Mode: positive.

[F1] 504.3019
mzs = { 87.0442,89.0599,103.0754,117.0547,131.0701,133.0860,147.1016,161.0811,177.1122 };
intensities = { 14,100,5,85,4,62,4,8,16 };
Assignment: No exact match. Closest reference: undecaethylene glycol, OCCOCCOCCOCCOCCOCCOCCOCCOCCOCCOCCO ([M+NH4]+ 520.3328), shifted by -16.0313 (-CH4). So [M+NH4]+ of C21H42O12. The scaffold is a hypothesis. RT 4.8 min.
Annotated peaks: 87.0442 C4H7O2+; 89.0599 C4H9O2+; 117.0547 C5H9O3+; 131.0701 C6H11O3+; 133.0860 C6H13O3+; 161.0811 C7H13O4+; 177.1122 C8H17O4+

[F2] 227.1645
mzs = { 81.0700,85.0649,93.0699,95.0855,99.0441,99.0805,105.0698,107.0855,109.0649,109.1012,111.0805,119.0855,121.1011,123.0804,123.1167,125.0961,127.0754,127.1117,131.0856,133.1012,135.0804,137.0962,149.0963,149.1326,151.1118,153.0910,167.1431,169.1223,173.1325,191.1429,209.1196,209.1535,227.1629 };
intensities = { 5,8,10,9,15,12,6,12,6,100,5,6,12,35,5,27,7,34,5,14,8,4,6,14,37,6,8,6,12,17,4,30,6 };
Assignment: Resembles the [M+H]+ spectrum of 7-methylidene-10-oxo-4-propan-2-ylundec-5-enoic acid (C=C(C=CC(CCC(=O)O)C(C)C)CCC(C)=O, m/z 253.1798); the precursor differs by -C2H2. Ion C13H23O3+, neutral C13H22O3. The scaffold is a hypothesis. RT 4.9 min.
Annotated peaks: 81.0700 C6H9+; 85.0649 C5H9O+; 93.0699 C7H9+; 95.0855 C7H11+; 99.0441 C5H7O2+; 105.0698 C8H9+; 107.0855 C8H11+; 109.0649 C7H9O+; 109.1012 C8H13+; 111.0805 C7H11O+; 119.0855 C9H11+; 121.1011 C9H13+; 123.0804 C8H11O+; 123.1167 C9H15+; 127.0754 C7H11O2+; 127.1117 C8H15O+; 131.0856 C10H11+; 133.1012 C10H13+; 137.0962 C9H13O+; 149.0963 C10H13O+; 149.1326 C11H17+; 151.1118 C10H15O+; 153.0910 C9H13O2+; 167.1431 C11H19O+; 169.1223 C10H17O2+; 173.1325 C13H17+; 191.1429 C13H19O+; 209.1535 C13H21O2+; 227.1629 C13H23O3+ (precursor)

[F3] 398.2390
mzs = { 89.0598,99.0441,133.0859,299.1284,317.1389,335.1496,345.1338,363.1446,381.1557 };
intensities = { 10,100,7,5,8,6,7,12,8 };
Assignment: Ion C17H36NO9+, likely [M+NH4]+ of C17H32O9; structure open. RT 5.0 min.
Chance of each structure for C17H32O9 [M+NH4]+: C=CC(=O)OCCOCCOCCOCCOCCOCCOCCO: 44%; not listed: 56%
Annotated peaks: 89.0598 C4H9O2+; 99.0441 C5H7O2+; 133.0859 C6H13O3+

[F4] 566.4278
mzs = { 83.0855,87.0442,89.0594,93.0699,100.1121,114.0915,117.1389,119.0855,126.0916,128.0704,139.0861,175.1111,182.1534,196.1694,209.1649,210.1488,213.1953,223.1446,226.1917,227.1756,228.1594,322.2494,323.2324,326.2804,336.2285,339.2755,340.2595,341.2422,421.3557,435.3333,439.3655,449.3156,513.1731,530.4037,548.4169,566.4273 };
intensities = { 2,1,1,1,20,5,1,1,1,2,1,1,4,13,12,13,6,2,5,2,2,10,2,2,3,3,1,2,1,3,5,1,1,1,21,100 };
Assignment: Ion C30H56N5O5+, likely [M+H]+ of C30H55N5O5; structure open. RT 5.1 min.
Annotated peaks: 83.0855 C6H11+; 87.0442 C4H7O2+; 93.0699 C7H9+; 100.1121 C6H14N+; 114.0915 C6H12NO+; 117.1389 C6H17N2+; 119.0855 C9H11+; 126.0916 C7H12NO+; 128.0704 C6H10NO2+; 139.0861 C7H11N2O+; 175.1111 C12H15O+; 182.1534 C11H20NO+; 196.1694 C12H22NO+; 209.1649 C12H21N2O+; 210.1488 C12H20NO2+; 213.1953 C12H25N2O+; 223.1446 C12H19N2O2+; 226.1917 C12H24N3O+; 227.1756 C12H23N2O2+; 228.1594 C12H22NO3+; 322.2494 C18H32N3O2+; 323.2324 C18H31N2O3+; 326.2804 C18H36N3O2+; 336.2285 C18H30N3O3+; 339.2755 C18H35N4O2+; 340.2595 C18H34N3O3+; 341.2422 C16H31N5O3+•; 435.3333 C24H43N4O3+; 548.4169 C30H54N5O4+; 566.4273 C30H56N5O5+ (precursor)

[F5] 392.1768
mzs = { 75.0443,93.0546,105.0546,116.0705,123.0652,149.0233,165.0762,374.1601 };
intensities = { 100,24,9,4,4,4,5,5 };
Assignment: Ion formula probably C13H30NO12+. RT 5.2 min.
Annotated peaks: 75.0443 C3H7O2+; 93.0546 C3H9O3+; 105.0546 C4H9O3+; 123.0652 C4H11O4+; 149.0233 C8H5O3+; 165.0762 C6H13O5+

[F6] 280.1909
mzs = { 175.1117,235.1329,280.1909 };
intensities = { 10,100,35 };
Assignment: The ion is C16H26NO3+. RT 5.3 min.
Annotated peaks: 175.1117 C12H15O+; 235.1329 C14H19O3+; 280.1909 C16H26NO3+ (precursor)

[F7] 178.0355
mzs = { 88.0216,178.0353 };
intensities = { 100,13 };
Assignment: The ion is C6H12NOS2+. RT 5.4 min.
Annotated peaks: 88.0216 C3H6NS+; 178.0353 C6H12NOS2+ (precursor)

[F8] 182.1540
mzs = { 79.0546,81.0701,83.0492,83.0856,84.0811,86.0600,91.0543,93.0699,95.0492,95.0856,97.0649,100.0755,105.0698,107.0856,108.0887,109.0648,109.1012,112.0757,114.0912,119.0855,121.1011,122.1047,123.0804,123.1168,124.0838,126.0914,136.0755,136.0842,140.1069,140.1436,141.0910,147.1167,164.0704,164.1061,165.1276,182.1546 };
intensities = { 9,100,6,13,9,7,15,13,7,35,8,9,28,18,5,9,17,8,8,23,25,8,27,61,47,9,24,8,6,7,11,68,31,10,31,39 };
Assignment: The ion is C11H20NO+. RT 5.4 min.
Annotated peaks: 79.0546 C6H7+; 81.0701 C6H9+; 83.0492 C5H7O+; 83.0856 C6H11+; 84.0811 C5H10N+; 86.0600 C4H8NO+; 91.0543 C7H7+; 93.0699 C7H9+; 95.0492 C6H7O+; 95.0856 C7H11+; 97.0649 C6H9O+; 100.0755 C5H10NO+; 105.0698 C8H9+; 107.0856 C8H11+; 109.0648 C7H9O+; 109.1012 C8H13+; 112.0757 C6H10NO+; 114.0912 C6H12NO+; 119.0855 C9H11+; 121.1011 C9H13+; 123.0804 C8H11O+; 123.1168 C9H15+; 126.0914 C7H12NO+; 140.1069 C8H14NO+; 140.1436 C9H18N+; 147.1167 C11H15+; 165.1276 C11H17O+; 182.1546 C11H20NO+ (precursor)

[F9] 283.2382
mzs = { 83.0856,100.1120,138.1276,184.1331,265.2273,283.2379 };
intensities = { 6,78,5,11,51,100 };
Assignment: The ion is C16H31N2O2+. RT 5.5 min.
Annotated peaks: 83.0856 C6H11+; 100.1120 C6H14N+; 138.1276 C9H16N+; 184.1331 C10H18NO2+; 265.2273 C16H29N2O+; 283.2379 C16H31N2O2+ (precursor)

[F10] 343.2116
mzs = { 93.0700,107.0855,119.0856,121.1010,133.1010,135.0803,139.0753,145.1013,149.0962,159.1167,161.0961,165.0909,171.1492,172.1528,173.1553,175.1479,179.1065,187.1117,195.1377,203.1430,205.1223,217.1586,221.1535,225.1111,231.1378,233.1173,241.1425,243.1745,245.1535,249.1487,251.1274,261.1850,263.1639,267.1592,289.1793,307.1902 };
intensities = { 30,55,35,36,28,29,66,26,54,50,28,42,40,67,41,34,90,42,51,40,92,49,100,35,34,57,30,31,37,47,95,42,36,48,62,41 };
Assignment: Ion C18H31O6+, likely [M+H]+ of C18H30O6; structure open. RT 5.6 min.
Annotated peaks: 93.0700 C7H9+; 107.0855 C8H11+; 119.0856 C9H11+; 121.1010 C9H13+; 133.1010 C10H13+; 135.0803 C9H11O+; 139.0753 C8H11O2+; 145.1013 C11H13+; 149.0962 C10H13O+; 159.1167 C12H15+; 161.0961 C11H13O+; 165.0909 C10H13O2+; 175.1479 C13H19+; 179.1065 C11H15O2+; 187.1117 C13H15O+; 195.1377 C12H19O2+; 217.1586 C15H21O+; 221.1535 C14H21O2+; 231.1378 C15H19O2+; 241.1425 C13H21O4+; 243.1745 C17H23O+; 245.1535 C16H21O2+; 249.1487 C15H21O3+; 261.1850 C17H25O2+; 263.1639 C16H23O3+; 267.1592 C15H23O4+; 289.1793 C18H25O3+; 307.1902 C18H27O4+

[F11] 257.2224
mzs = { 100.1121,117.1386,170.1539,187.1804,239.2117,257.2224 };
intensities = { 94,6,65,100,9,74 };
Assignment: The ion is C14H29N2O2+. RT 5.6 min.
Annotated peaks: 100.1121 C6H14N+; 117.1386 C6H17N2+; 170.1539 C10H20NO+; 187.1804 C10H23N2O+; 239.2117 C14H27N2O+; 257.2224 C14H29N2O2+ (precursor)

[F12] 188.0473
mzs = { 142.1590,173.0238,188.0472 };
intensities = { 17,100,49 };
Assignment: Ion C8H11ClNO2+, likely [M+H]+ of C8H10ClNO2; structure open. RT 5.7 min.
Annotated peaks: 173.0238 C7H8ClNO2+•; 188.0472 C8H11ClNO2+ (precursor)

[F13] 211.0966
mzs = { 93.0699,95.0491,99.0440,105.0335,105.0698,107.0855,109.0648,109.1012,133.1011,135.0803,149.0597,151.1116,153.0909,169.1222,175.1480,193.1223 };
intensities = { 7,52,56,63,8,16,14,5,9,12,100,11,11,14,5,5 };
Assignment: The ion is C11H15O4+. Class: Benzene and substituted derivatives. RT 5.8 min.
Annotated peaks: 93.0699 C7H9+; 95.0491 C6H7O+; 99.0440 C5H7O2+; 105.0335 C7H5O+; 105.0698 C8H9+; 107.0855 C8H11+; 109.0648 C7H9O+; 109.1012 C8H13+; 133.1011 C10H13+; 135.0803 C9H11O+; 149.0597 C9H9O2+; 153.0909 C9H13O2+

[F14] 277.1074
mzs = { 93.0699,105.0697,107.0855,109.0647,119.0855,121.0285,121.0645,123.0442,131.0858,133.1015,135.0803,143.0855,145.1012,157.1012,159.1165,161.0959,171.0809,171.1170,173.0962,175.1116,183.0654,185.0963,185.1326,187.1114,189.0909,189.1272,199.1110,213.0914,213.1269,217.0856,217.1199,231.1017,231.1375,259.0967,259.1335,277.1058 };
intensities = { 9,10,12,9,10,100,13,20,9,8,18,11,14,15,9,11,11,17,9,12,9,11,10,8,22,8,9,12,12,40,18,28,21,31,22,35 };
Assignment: Ion C15H17O5+, likely [M+H]+ of C15H16O5; structure open. RT 5.9 min.
Annotated peaks: 93.0699 C7H9+; 105.0697 C8H9+; 107.0855 C8H11+; 109.0647 C7H9O+; 119.0855 C9H11+; 121.0285 C7H5O2+; 121.0645 C8H9O+; 123.0442 C7H7O2+; 131.0858 C10H11+; 133.1015 C10H13+; 135.0803 C9H11O+; 143.0855 C11H11+; 145.1012 C11H13+; 157.1012 C12H13+; 159.1165 C12H15+; 161.0959 C11H13O+; 171.0809 C12H11O+; 171.1170 C13H15+; 173.0962 C12H13O+; 175.1116 C12H15O+; 183.0654 C9H11O4+; 185.0963 C13H13O+; 187.1114 C13H15O+; 189.0909 C12H13O2+; 189.1272 C13H17O+; 199.1110 C14H15O+; 213.0914 C14H13O2+; 217.0856 C13H13O3+; 231.1017 C14H15O3+; 259.0967 C15H15O4+; 277.1058 C15H17O5+ (precursor)

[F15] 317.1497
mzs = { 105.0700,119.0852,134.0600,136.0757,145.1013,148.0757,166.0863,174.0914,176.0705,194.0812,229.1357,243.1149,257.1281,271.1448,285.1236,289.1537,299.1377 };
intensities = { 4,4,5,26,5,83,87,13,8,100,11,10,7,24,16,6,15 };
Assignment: The ion is C17H21N2O4+. RT 5.9 min.
Annotated peaks: 105.0700 C8H9+; 119.0852 C9H11+; 134.0600 C8H8NO+; 136.0757 C8H10NO+; 145.1013 C11H13+; 148.0757 C9H10NO+; 166.0863 C9H12NO2+; 174.0914 C11H12NO+; 176.0705 C10H10NO2+; 194.0812 C10H12NO3+; 257.1281 C15H17N2O2+; 271.1448 C16H19N2O2+; 285.1236 C16H17N2O3+; 289.1537 C16H21N2O3+

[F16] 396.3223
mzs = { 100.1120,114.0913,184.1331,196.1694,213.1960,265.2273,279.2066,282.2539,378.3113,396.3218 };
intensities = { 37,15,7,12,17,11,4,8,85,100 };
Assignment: Ion C22H42N3O3+, likely [M+H]+ of C22H41N3O3; structure open. RT 6.0 min.
Annotated peaks: 100.1120 C6H14N+; 114.0913 C6H12NO+; 184.1331 C10H18NO2+; 196.1694 C12H22NO+; 213.1960 C12H25N2O+; 265.2273 C16H29N2O+; 279.2066 C16H27N2O2+; 282.2539 C16H32N3O+; 378.3113 C22H40N3O2+; 396.3218 C22H42N3O3+ (precursor)

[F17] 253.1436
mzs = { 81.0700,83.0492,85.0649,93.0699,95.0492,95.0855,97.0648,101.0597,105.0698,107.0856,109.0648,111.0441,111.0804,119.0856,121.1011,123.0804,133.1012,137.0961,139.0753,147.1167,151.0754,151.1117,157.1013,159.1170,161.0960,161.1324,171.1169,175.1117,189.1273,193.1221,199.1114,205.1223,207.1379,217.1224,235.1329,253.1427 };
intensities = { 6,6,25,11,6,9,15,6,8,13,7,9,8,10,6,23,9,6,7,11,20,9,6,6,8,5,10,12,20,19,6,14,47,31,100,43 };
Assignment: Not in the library, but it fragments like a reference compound (CC(C(=O)O)=C1CCC2(C)CCC(=O)C(C)C2C1=O) offset by -12.0000 = -C. Formula C14H20O4, [M+H]+. The link is tentative. RT 6.1 min.
Annotated peaks: 81.0700 C6H9+; 83.0492 C5H7O+; 85.0649 C5H9O+; 93.0699 C7H9+; 95.0855 C7H11+; 97.0648 C6H9O+; 105.0698 C8H9+; 107.0856 C8H11+; 109.0648 C7H9O+; 111.0804 C7H11O+; 119.0856 C9H11+; 121.1011 C9H13+; 123.0804 C8H11O+; 133.1012 C10H13+; 137.0961 C9H13O+; 139.0753 C8H11O2+; 147.1167 C11H15+; 151.0754 C9H11O2+; 151.1117 C10H15O+; 159.1170 C12H15+; 161.0960 C11H13O+; 161.1324 C12H17+; 171.1169 C13H15+; 175.1117 C12H15O+; 189.1273 C13H17O+; 193.1221 C12H17O2+; 205.1223 C13H17O2+; 207.1379 C13H19O2+; 217.1224 C14H17O2+; 235.1329 C14H19O3+; 253.1427 C14H21O4+ (precursor)

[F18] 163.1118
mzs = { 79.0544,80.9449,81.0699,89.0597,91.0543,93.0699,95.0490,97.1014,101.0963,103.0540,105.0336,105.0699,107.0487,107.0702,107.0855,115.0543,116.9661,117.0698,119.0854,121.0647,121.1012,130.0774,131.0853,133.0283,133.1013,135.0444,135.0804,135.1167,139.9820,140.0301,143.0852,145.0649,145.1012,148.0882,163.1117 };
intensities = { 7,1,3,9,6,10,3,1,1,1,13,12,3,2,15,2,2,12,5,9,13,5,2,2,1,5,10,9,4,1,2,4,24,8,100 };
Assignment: The ion is C11H15O+. RT 6.1 min.
Annotated peaks: 79.0544 C6H7+; 81.0699 C6H9+; 91.0543 C7H7+; 93.0699 C7H9+; 95.0490 C6H7O+; 97.1014 C7H13+; 103.0540 C8H7+; 105.0336 C7H5O+; 105.0699 C8H9+; 107.0487 C7H7O+; 107.0855 C8H11+; 115.0543 C9H7+; 117.0698 C9H9+; 119.0854 C9H11+; 121.0647 C8H9O+; 121.1012 C9H13+; 130.0774 C10H10+•; 131.0853 C10H11+; 133.1013 C10H13+; 135.0804 C9H11O+; 135.1167 C10H15+; 145.1012 C11H13+; 148.0882 C10H12O+•; 163.1117 C11H15O+ (precursor)

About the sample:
Source given for the study: environmental samples
MS platform: Q Exactive
Preparation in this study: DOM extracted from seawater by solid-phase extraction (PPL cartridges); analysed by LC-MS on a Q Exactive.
Run details: material: coral reef seawater dissolved organic matter; method: Q Exactive LC-MS; setting: coral reef; extract: solid-phase extraction (PPL)
Dataset: DOM - Curacao Coral Reef
